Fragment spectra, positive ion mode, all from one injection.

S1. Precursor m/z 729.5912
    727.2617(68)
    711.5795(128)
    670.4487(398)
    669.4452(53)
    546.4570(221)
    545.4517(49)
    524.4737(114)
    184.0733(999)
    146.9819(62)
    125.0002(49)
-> [M+H]+ of SM 36:2;O2, C41H81N2O6P. (p = 1.00). Retention time: 365 s.
Peak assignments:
m/z 711.5795 C41H80N2O5P+
m/z 184.0733 C5H15NO4P+
m/z 125.0002 C2H6O4P+

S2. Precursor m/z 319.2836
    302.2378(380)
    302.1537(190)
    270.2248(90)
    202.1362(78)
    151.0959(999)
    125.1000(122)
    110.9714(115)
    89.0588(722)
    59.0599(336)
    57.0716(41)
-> Ion C18H39O4+, likely [M+H]+ of C18H38O4; structure open. (p = 0.95). Retention time: 112 s.
Peak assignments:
m/z 151.0959 C6H15O4+
Possible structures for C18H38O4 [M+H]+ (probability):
Triethylene Glycol Monododecyl Ether, CCCCCCCCCCCCOCCOCCOCCO: 0.30
2-[2-[2-(2-methylundecoxy)ethoxy]ethoxy]ethanol, CCCCCCCCCC(C)COCCOCCOCCO: 0.05
2-[2-[2-(7-methylundecoxy)ethoxy]ethoxy]ethanol, CCCCC(C)CCCCCCOCCOCCOCCO: 0.05
2-[2-[2-(2-butyloctoxy)ethoxy]ethoxy]ethanol, CCCCCCC(CCCC)COCCOCCOCCO: 0.03
2-[2-[2-(8-methylundecoxy)ethoxy]ethoxy]ethanol, CCCC(C)CCCCCCCOCCOCCOCCO: 0.03
other: 0.54

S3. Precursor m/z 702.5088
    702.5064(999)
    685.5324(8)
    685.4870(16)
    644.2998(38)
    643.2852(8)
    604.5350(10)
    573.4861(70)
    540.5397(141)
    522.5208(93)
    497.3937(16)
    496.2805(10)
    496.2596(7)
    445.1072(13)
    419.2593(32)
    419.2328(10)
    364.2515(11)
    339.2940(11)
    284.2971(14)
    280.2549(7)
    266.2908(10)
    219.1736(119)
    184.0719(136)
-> Lipid: PC 30:2 (C38H72NO8P, [M+H]+). Retention time: 310 s.
Peak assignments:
m/z 702.5064 C38H73NO8P+ (precursor)
m/z 573.4861 C37H65O4+
m/z 522.5208 C34H68NO2+
m/z 497.3937 C26H58O6P+
m/z 219.1736 C15H23O+
m/z 184.0719 C5H15NO4P+

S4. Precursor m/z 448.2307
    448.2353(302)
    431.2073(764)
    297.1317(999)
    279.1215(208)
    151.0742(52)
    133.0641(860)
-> Ion C24H34NO7+, likely [M+NH4]+ of C24H30O7; structure open. (p = 0.97). Retention time: 42 s.
Peak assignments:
m/z 448.2353 C24H34NO7+ (precursor)
m/z 431.2073 C24H31O7+
m/z 297.1317 C15H21O6+
m/z 279.1215 C15H19O5+
m/z 151.0742 C9H11O2+
m/z 133.0641 C9H9O+

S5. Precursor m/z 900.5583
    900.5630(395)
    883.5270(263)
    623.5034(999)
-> Ion C47H83NO13P+, likely [M+NH4]+ of C47H79O13P; structure open. Likely class: Glycerophospholipids. (p = 1.00). Retention time: 310 s.
Peak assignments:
m/z 900.5630 C47H83NO13P+ (precursor)
m/z 883.5270 C47H80O13P+

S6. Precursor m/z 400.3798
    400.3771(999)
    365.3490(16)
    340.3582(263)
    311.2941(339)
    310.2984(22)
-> The ion is C24H50NO3+. (p = 0.95). Retention time: 196 s.
Peak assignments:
m/z 400.3771 C24H50NO3+ (precursor)
m/z 340.3582 C22H46NO+
m/z 311.2941 C20H39O2+

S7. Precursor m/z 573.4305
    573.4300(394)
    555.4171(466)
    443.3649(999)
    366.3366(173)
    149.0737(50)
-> Ion C31H61N2O5S+, likely [M+H]+ of C31H60N2O5S; structure open. (p = 0.95). Retention time: 300 s.
Peak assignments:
m/z 573.4300 C31H61N2O5S+ (precursor)
m/z 555.4171 C31H59N2O4S+
m/z 366.3366 C23H44NO2+
m/z 149.0737 C5H13N2OS+
Possible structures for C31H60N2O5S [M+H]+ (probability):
CCCCCCCCCCCCCCCCCCCC(=O)SCCNC(=O)CCNC(=O)C(O)C(C)(C)CO (in silico): 0.21
other: 0.79

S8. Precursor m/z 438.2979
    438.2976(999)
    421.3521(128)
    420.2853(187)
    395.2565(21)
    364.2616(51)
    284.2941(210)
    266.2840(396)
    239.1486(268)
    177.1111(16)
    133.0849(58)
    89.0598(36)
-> Tentative composition C21H45NO6P+. (p = 0.53). Retention time: 122 s.
Peak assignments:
m/z 438.2976 C21H45NO6P+ (precursor)
m/z 420.2853 C21H43NO5P+
m/z 395.2565 C19H40O6P+
m/z 364.2616 C18H39NO4P+
m/z 284.2941 C18H38NO+
m/z 266.2840 C18H36N+

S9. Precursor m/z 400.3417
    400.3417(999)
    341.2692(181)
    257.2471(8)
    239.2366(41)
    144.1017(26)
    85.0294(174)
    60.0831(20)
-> The ion is C23H46NO4+. (p = 1.00). Retention time: 99 s.
Peak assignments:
m/z 400.3417 C23H46NO4+ (precursor)
m/z 341.2692 C20H37O4+
m/z 257.2471 C16H33O2+
m/z 239.2366 C16H31O+
m/z 144.1017 C7H14NO2+

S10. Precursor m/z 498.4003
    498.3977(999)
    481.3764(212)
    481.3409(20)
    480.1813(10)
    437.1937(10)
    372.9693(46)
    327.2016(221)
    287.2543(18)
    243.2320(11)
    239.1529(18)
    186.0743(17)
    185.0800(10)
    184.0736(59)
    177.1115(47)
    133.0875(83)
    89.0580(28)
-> The ion is C25H56NO8+. (p = 0.98). Retention time: 85 s.
Peak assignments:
m/z 498.3977 C25H56NO8+ (precursor)
m/z 327.2016 C14H31O8+
m/z 243.2320 C15H31O2+
m/z 186.0743 C8H12NO4+
m/z 185.0800 C9H13O4+
m/z 184.0736 C9H12O4+•
m/z 177.1115 C8H17O4+

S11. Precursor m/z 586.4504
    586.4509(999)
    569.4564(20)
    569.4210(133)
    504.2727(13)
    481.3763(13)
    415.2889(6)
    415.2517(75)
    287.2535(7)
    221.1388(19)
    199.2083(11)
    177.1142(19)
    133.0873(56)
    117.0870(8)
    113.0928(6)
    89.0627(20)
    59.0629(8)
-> The ion is C29H64NO10+. Likely class: Organooxygen compounds. (p = 0.98). Retention time: 83 s.
Peak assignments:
m/z 586.4509 C29H64NO10+ (precursor)
m/z 569.4210 C29H61O10+
m/z 415.2517 C18H39O10+
m/z 221.1388 C10H21O5+
m/z 177.1142 C11H15NO+•

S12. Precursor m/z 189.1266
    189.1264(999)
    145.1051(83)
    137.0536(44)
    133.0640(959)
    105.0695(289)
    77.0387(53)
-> The ion is C13H17O+. (p = 0.99). Retention time: 94 s.
Peak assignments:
m/z 189.1264 C13H17O+ (precursor)
m/z 133.0640 C9H9O+
m/z 105.0695 C8H9+
m/z 77.0387 C6H5+
Possible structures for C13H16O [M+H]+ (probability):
1-(4-ethylphenyl)-3-methylbut-2-en-1-one, CCc1ccc(C(=O)C=C(C)C)cc1: 0.12
other: 0.88

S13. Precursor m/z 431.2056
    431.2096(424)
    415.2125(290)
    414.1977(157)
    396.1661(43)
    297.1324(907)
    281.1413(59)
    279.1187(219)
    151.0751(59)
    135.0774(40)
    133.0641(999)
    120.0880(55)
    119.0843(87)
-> Ion C24H31O7+, likely [M+H]+ of C24H30O7; structure open. (p = 0.97). Retention time: 39 s.
Peak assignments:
m/z 431.2096 C24H31O7+ (precursor)
m/z 297.1324 C15H21O6+
m/z 151.0751 C9H11O2+
m/z 133.0641 C9H9O+
m/z 119.0843 C9H11+

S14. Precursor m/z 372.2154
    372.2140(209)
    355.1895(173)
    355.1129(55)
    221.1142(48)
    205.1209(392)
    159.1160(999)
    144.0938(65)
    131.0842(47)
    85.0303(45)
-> Ion C22H30NO4+, likely [M+NH4]+ of C22H26O4; structure open. (p = 0.91). Retention time: 89 s.
Peak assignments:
m/z 372.2140 C22H30NO4+ (precursor)
m/z 355.1895 C22H27O4+
m/z 205.1209 C13H17O2+
m/z 159.1160 C12H15+
m/z 131.0842 C10H11+

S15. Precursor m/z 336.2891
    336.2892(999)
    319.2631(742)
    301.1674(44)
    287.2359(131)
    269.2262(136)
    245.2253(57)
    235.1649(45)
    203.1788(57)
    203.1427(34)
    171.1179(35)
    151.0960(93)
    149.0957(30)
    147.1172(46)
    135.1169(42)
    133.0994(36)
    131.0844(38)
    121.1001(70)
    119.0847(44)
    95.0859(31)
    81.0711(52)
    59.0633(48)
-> The ion is C21H38NO2+. (p = 0.99). Retention time: 243 s.
Peak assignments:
m/z 336.2892 C21H38NO2+ (precursor)
m/z 319.2631 C21H35O2+
m/z 287.2359 C20H31O+
m/z 269.2262 C20H29+
m/z 245.2253 C18H29+
m/z 203.1788 C15H23+
m/z 149.0957 C10H13O+
m/z 147.1172 C11H15+
m/z 135.1169 C10H15+
m/z 131.0844 C10H11+
m/z 121.1001 C9H13+
m/z 119.0847 C9H11+
m/z 95.0859 C7H11+

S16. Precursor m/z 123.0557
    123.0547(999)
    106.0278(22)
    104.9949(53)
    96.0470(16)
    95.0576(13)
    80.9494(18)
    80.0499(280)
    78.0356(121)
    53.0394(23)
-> Level 2: Nicotinamide | C6H6N2O | [M+H]+ | NC(=O)c1cccnc1. Retention time: 23 s.
Peak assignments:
m/z 123.0547 C6H7N2O+ (precursor)
m/z 106.0278 C6H4NO+
m/z 80.0499 C5H6N+
m/z 53.0394 C4H5+

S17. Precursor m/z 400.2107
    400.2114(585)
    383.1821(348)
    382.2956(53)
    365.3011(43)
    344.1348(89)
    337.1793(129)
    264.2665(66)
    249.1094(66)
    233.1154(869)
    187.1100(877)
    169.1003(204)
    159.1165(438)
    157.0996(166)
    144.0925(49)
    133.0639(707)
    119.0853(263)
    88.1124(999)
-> The ion is C23H30NO5+. (p = 0.99). Retention time: 61 s.
Peak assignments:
m/z 400.2114 C23H30NO5+ (precursor)
m/z 383.1821 C23H27O5+
m/z 337.1793 C22H25O3+
m/z 233.1154 C14H17O3+
m/z 187.1100 C13H15O+
m/z 169.1003 C13H13+
m/z 159.1165 C12H15+
m/z 133.0639 C9H9O+
m/z 119.0853 C9H11+

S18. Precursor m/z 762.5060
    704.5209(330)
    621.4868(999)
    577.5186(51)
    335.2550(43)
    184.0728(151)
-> The ion is C43H73NO8P+. (p = 0.99). Retention time: 340 s.
Peak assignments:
m/z 621.4868 C41H65O4+
m/z 577.5186 C37H69O4+
m/z 335.2550 C21H35O3+
m/z 184.0728 C5H15NO4P+

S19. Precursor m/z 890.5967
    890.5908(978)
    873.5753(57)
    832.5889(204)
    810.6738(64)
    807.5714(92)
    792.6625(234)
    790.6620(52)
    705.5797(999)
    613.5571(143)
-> [M+H]+ of PS 44:7, C50H84NO10P. (p = 0.99). Retention time: 376 s.

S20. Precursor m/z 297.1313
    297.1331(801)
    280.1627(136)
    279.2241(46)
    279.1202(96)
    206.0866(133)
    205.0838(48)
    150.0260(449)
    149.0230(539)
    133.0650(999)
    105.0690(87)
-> Ion C15H21O6+, likely [M+H]+ of C15H20O6; structure open. (p = 0.94). Retention time: 38 s.
Peak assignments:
m/z 297.1331 C15H21O6+ (precursor)
m/z 279.1202 C15H19O5+
m/z 149.0230 C8H5O3+
m/z 133.0650 C9H9O+
m/z 105.0690 C8H9+

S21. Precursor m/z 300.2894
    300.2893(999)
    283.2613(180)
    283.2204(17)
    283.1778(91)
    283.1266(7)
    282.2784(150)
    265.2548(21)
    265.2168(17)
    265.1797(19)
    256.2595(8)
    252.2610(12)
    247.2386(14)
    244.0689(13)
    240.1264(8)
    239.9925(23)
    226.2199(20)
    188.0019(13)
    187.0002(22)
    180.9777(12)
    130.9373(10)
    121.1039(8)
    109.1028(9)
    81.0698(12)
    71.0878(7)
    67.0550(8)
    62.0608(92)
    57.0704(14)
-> N-acylethanolamine; NAE 16:0; C18H37NO2; [M+H]+. Retention time: 142 s.
Peak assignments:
m/z 300.2893 C18H38NO2+ (precursor)
m/z 283.2613 C18H35O2+
m/z 282.2784 C18H36NO+
m/z 81.0698 C6H9+
m/z 67.0550 C5H7+
m/z 62.0608 C2H8NO+
m/z 57.0704 C4H9+

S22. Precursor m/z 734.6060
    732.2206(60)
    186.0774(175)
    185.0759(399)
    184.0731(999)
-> Lipid: PC O-33:0 (C41H84NO7P, [M+H]+). Retention time: 380 s.
Peak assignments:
m/z 184.0731 C5H15NO4P+

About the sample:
Organism or sample type: Mus musculus
Material: sciatic nerve
Strain: C57BL/6
Treatment: high-fat diet plus streptozotocin
Time: 24 weeks of age
Title: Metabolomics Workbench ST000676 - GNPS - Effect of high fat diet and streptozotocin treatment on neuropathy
